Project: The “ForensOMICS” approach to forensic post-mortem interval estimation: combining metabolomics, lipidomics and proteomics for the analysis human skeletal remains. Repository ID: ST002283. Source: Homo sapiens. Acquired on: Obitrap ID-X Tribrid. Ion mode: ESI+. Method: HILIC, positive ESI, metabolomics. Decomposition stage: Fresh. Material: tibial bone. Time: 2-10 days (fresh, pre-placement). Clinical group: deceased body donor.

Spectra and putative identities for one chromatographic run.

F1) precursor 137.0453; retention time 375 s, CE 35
69.0314 (145)
95.8744 (129)
110.0342 (170) "C4H4N3O+"
119.0346 (307) "C5H3N4+"
137.0451 (999) "precursor"
Annotation: Ion C5H5N4O+, likely [M+H]+ of C5H4N4O; structure open. Estimated probability 0.97.
Candidates for C5H4N4O [M+H]+, with the chance of each: Allopurinol, Oc1ncnc2n[nH]cc12, p=0.48 | Hypoxanthine, Oc1ncnc2nc[nH]c12, p=0.26 | 9-hydroxypurine, On1cnc2cncnc21, p=0.06 | other, p=0.20

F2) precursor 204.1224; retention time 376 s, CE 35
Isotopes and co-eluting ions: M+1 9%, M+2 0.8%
60.0804 (105) "C3H10N+ protonated trimethylamine"
85.0279 (999) "C4H5O2+ acylcarnitine marker"
145.0488 (56) "C6H9O4+"
204.1222 (148) "precursor"
Annotation: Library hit: Acetylcarnitine; C9H17NO4; [M+H]+; C[N+](C)(C)CC(CC(=O)[O-])OC(C)=O.

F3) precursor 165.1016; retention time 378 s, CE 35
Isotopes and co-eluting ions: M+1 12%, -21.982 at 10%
70.0648 (30) "C4H8N+"
94.0647 (21) "C6H8N+"
109.0754 (127) "C6H9N2+"
123.9483 (16)
129.0981 (18)
131.0594 (18) "C8H7N2+"
132.0679 (28) "C8H8N2+•"
137.0703 (136) "C7H9N2O+"
137.1066 (19) "C8H13N2+"
147.0908 (61) "C9H11N2+"
165.1015 (999) "precursor"
Annotation: Ion C9H13N2O+, likely [M+H]+ of C9H12N2O; structure open. Estimated probability 0.76.

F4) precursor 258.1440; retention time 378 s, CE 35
70.0647 (999) "C4H8N+"
141.1016 (193) "C7H13N2O+"
169.0964 (92) "C8H13N2O2+"
Annotation: Ion C11H20N3O4+, likely [M+H]+ of C11H19N3O4; structure open. Estimated probability 1.00.
Candidates for C11H19N3O4 [M+H]+, with the chance of each: Pro-Ala-Ala, CC(NC(=O)C(C)NC(=O)C1CCCN1)C(=O)O, p=0.46 | other, p=0.54

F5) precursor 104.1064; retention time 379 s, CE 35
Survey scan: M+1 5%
58.0648 (170) "C3H8N+"
59.0726 (47)
60.0804 (580) "C3H10N+"
104.1064 (999) "precursor"
Annotation: Ion formula C5H14NO+; adduct and structure open. Possibly formed in the source. Estimated probability 1.00.

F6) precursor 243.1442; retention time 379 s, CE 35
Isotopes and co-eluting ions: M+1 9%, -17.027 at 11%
56.0492 (59) "C3H6N+"
82.0647 (64) "C5H8N+"
84.0440 (100) "C4H6NO+"
86.0595 (55) "C4H8NO+"
100.0751 (999) "C5H10NO+"
102.0544 (180) "C4H8NO2+"
125.0700 (41) "C6H9N2O+"
142.0968 (319) "C6H12N3O+"
184.0960 (226) "C9H14NO3+"
200.1385 (60) "C9H18N3O2+"
226.0891 (51)
243.1441 (448) "precursor"
Annotation: Ion C10H19N4O3+, likely [M+H]+ of C10H18N4O3; structure open. Estimated probability 0.93.
Candidates for C10H18N4O3 [M+H]+, with the chance of each: NC(N)=NCCCCC(=O)NC1CCOC1=O (in silico), p=0.13 | other, p=0.87

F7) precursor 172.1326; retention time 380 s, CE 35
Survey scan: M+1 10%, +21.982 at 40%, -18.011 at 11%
55.0175 (319) "C3H3O+"
67.0538 (286) "C5H7+"
70.0647 (84)
91.0538 (154) "C7H7+"
93.0695 (122) "C7H9+"
95.0850 (395) "C7H11+"
109.1006 (111) "C8H13+"
119.0849 (235) "C9H11+"
123.0163 (55)
136.1113 (82) "C9H14N+"
137.0954 (551) "C9H13O+"
154.1219 (999) "C9H16NO+"
166.8068 (65)
172.1324 (413) "precursor"
Annotation: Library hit: gabapentin; C9H17NO2; [M+H]+; NCC1(CC(=O)O)CCCCC1. No standard was run, so an isomer is possible.

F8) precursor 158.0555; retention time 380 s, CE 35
61.0393 (999)
67.0541 (44)
70.0649 (64) "C4H8N+"
84.1040 (49)
98.0232 (124) "C4H4NO2+"
100.0751 (57)
102.0656 (45) "C3H8N3O+"
102.0909 (58)
112.1116 (48)
158.0553 (112) "precursor"
Annotation: Ion formula C5H8N3O3+; adduct and structure open. Estimated probability 0.99.

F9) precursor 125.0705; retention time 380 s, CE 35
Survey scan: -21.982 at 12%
69.0444 (25) "C3H5N2+"
76.9832 (19)
80.0491 (31) "C5H6N+"
81.0443 (355) "C4H5N2+"
82.0521 (120)
83.0599 (121) "C4H7N2+"
95.0599 (108) "C5H7N2+"
97.0388 (25) "C4H5N2O+"
97.0754 (25) "C5H9N2+"
107.0597 (67) "C6H7N2+"
110.0832 (20)
125.0703 (999) "precursor"
Annotation: Ion C6H9N2O+, likely [M+H]+ of C6H8N2O; structure open. Estimated probability 0.97.

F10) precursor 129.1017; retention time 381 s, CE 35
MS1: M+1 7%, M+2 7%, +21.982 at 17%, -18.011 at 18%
55.0177 (42) "C3H3O+"
68.0491 (400) "C4H6N+"
70.0647 (999) "C4H8N+"
98.0595 (43) "C5H8NO+"
111.0911 (54) "C6H11N2+"
129.1016 (677) "precursor"
Annotation: Ion C6H13N2O+, likely [M+H]+ of C6H12N2O; structure open. Estimated probability 0.92.

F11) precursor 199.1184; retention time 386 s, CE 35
55.0540 (150) "C4H7+"
67.0859 (67)
72.0441 (156) "C3H6NO+"
74.0960 (928) "C4H12N+"
83.0851 (85) "C6H11+"
86.0596 (999) "C4H8NO+"
100.0751 (188) "C5H10NO+"
114.0658 (63) "C4H8N3O+"
137.0704 (65) "C7H9N2O+"
138.1207 (64)
154.0968 (400) "C7H12N3O+"
182.0916 (544) "C8H12N3O2+"
199.1180 (269) "precursor"
Annotation: Ion formula C8H15N4O2+; adduct and structure open. Estimated probability 0.95.

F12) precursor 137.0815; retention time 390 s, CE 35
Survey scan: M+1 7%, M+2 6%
59.0294 (16)
64.0433 (14)
79.8760 (16)
82.8985 (15)
91.0286 (55) "C5H3N2+"
93.0441 (20) "C5H5N2+"
93.1256 (20)
95.0598 (17) "C5H7N2+"
106.0193 (19)
120.0551 (19) "C6H6N3+"
137.0815 (999) "precursor"
Annotation: Ion C6H9N4+, likely [M+H]+ of C6H8N4; structure open. Estimated probability 0.96.
Candidates for C6H8N4 [M+H]+, with the chance of each: 5,6,7,8-tetrahydropteridine, c1ncc2c(n1)NCCN2, p=0.44 | other, p=0.56

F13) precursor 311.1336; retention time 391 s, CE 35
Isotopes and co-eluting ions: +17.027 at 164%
65.0534 (97)
70.0647 (999) "C4H8N+"
108.9067 (77)
155.0806 (168) "C7H11N2O2+"
160.1325 (102)
183.0756 (655) "C8H11N2O3+"
199.9858 (96)
201.9549 (91)
226.1178 (114) "C10H16N3O3+"
254.1120 (152) "C11H16N3O4+"
258.9168 (95)
271.1423 (83)
Annotation: Ion formula C13H19N4O5+; adduct and structure open. Estimated probability 0.98.

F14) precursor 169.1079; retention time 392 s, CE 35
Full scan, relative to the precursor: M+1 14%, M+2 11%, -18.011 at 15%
68.0491 (95) "C4H6N+"
110.0707 (999) "C5H8N3+"
169.1076 (256) "precursor"
Annotation: Ion C7H13N4O+, likely [M+H]+ of C7H12N4O; structure open. Estimated probability 0.97.

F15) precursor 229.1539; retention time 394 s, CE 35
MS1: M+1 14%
70.0647 (999) "C4H8N+"
229.1537 (96) "precursor"
Annotation: Ion formula C11H21N2O3+; adduct and structure open. Class: Carboxylic acids and derivatives. Estimated probability 0.91.
Candidates for C11H20N2O3 [M+H]+, with the chance of each: Pro-ile, CCC(C)C(NC(=O)C1CCCN1)C(=O)O, p=0.14 | other, p=0.86

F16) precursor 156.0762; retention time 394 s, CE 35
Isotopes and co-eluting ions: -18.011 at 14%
58.0647 (115) "C3H8N+"
68.0490 (182) "C4H6N+"
86.0595 (999) "C4H8NO+"
111.0910 (47)
156.0760 (268) "precursor"
Annotation: Ion C6H10N3O2+, likely [M+H]+ of C6H9N3O2; structure open. Estimated probability 0.99.

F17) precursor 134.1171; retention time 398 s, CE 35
58.0648 (159) "C3H8N+"
66.0659 (27)
70.0646 (31) "C4H8N+"
70.9835 (27)
72.0803 (507) "C4H10N+"
88.0751 (42) "C4H10NO+"
90.0908 (310) "C4H12NO+"
97.0634 (27)
134.1169 (999) "precursor"
Annotation: Ion formula C6H16NO2+; adduct and structure open. Class: Organonitrogen compounds. Estimated probability 1.00.
Candidates, with the chance of each: bis(2-hydroxyethyl)-dimethylazanium, C[N+](C)(CCO)CCO as [M]+, p=0.46 | Ethyl diethanolamine, CCN(CCO)CCO as [M+H]+, p=0.03 | other, p=0.51

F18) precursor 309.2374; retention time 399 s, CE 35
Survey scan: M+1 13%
59.0487 (55) "C3H7O+"
84.0802 (90) "C5H10N+"
102.0907 (45) "C5H12NO+"
142.1219 (112) "C8H16NO+"
160.1324 (999) "C8H18NO2+"
Annotation: Ion C14H33N2O5+, likely [M+H]+ of C14H32N2O5; structure open. Class: Organonitrogen compounds. Estimated probability 0.96.
Candidates for C14H32N2O5 [M+H]+, with the chance of each: CC(O)CN(CC[N+]([O-])(CC(C)O)CC(C)O)CC(C)O (in silico), p=0.12 | CC(O)CN(CCN(CC(C)O)CC(O)CO)CC(C)O (in silico), p=0.06 | other, p=0.82

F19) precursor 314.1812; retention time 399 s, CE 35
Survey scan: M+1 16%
70.0647 (447) "C4H8N+"
98.0594 (894) "C5H8NO+"
125.0700 (40) "C6H9N2O+"
126.0543 (153) "C6H8NO2+"
130.0855 (47) "C6H12NO2+"
143.0805 (63) "C6H11N2O2+"
172.1072 (234) "C7H14N3O2+"
222.1230 (39) "C11H16N3O2+"
255.1331 (44) "C12H19N2O4+"
269.1601 (45) "C12H21N4O3+"
280.1285 (68)
297.1545 (145) "C13H21N4O4+"
314.1811 (999) "precursor"
Annotation: Ion C13H24N5O4+, likely [M+H]+ of C13H23N5O4; structure open. Estimated probability 0.98.
Candidates for C13H23N5O4 [M+H]+, with the chance of each: COC(=O)C(CCCN=C(N)N)NC(=O)C1CCCN1C=O (in silico), p=0.15 | other, p=0.85

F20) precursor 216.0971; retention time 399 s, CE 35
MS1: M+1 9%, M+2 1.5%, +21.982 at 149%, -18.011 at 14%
58.0647 (40) "C3H8N+"
68.0490 (261) "C4H6N+"
86.0595 (223) "C4H8NO+"
114.0543 (999) "C5H8NO2+"
142.0491 (432) "C6H8NO3+"
171.0756 (129) "C7H11N2O3+"
198.0865 (41) "C8H12N3O3+"
199.0705 (78) "C8H11N2O4+"
Annotation: Ion C8H14N3O4+, likely [M+H]+ of C8H13N3O4; structure open. Class: Carboxylic acids and derivatives. Estimated probability 0.99.
Candidates for C8H13N3O4 [M+H]+, with the chance of each: NC(=O)CNC(=O)C1CC(O)CN1C=O (in silico), p=0.12 | NC(=O)CNC(=O)CN1CC(O)CC1=O, p=0.04 | other, p=0.84
